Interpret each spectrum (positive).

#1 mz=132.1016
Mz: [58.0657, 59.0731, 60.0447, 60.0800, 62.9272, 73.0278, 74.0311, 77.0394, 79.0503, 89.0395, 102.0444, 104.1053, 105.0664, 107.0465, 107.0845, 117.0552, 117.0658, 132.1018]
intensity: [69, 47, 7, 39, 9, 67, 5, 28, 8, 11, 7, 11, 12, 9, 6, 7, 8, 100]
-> The ion is C6H14NO2+. Estimated probability 1.00. It comes off at 117 s.
Assigned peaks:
  132.1018 = C6H14NO2+ (precursor)
  104.1053 = C5H14NO+
  73.0278 = C3H5O2+
  60.0800 = C3H10N+
  60.0447 = C2H6NO+
  58.0657 = C3H8N+
Structure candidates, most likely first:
  (2-hydroxy-3-oxopropyl)-trimethylazanium, C[N+](C)(C)CC(O)C=O as [M]+, p=18%
  Beta-alanine betaine, C[N+](C)(C)CCC(=O)[O-] as [M+H]+, p=14%
  not listed, p=68%

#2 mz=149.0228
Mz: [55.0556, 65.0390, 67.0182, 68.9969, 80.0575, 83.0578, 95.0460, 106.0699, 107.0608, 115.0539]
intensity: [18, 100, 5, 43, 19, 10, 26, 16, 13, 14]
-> The ion is C8H5O3+. Estimated probability 1.00. It comes off at 122 s.
Assigned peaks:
  68.9969 = C3HO2+
  67.0182 = C4H3O+
  65.0390 = C5H5+

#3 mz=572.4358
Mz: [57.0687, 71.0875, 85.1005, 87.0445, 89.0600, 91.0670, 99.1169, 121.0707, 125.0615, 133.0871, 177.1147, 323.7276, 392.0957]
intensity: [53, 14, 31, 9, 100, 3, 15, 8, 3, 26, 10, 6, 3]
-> The ion is C28H62NO10+. Class: Organooxygen compounds. Estimated probability 1.00. It comes off at 140 s.
Assigned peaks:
  99.1169 = C7H15+
  89.0600 = C4H9O2+
  87.0445 = C4H7O2+
  85.1005 = C6H13+
  57.0687 = C4H9+

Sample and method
Organism: Antarctic bacteria
MS platform: Agilent QTOF
Study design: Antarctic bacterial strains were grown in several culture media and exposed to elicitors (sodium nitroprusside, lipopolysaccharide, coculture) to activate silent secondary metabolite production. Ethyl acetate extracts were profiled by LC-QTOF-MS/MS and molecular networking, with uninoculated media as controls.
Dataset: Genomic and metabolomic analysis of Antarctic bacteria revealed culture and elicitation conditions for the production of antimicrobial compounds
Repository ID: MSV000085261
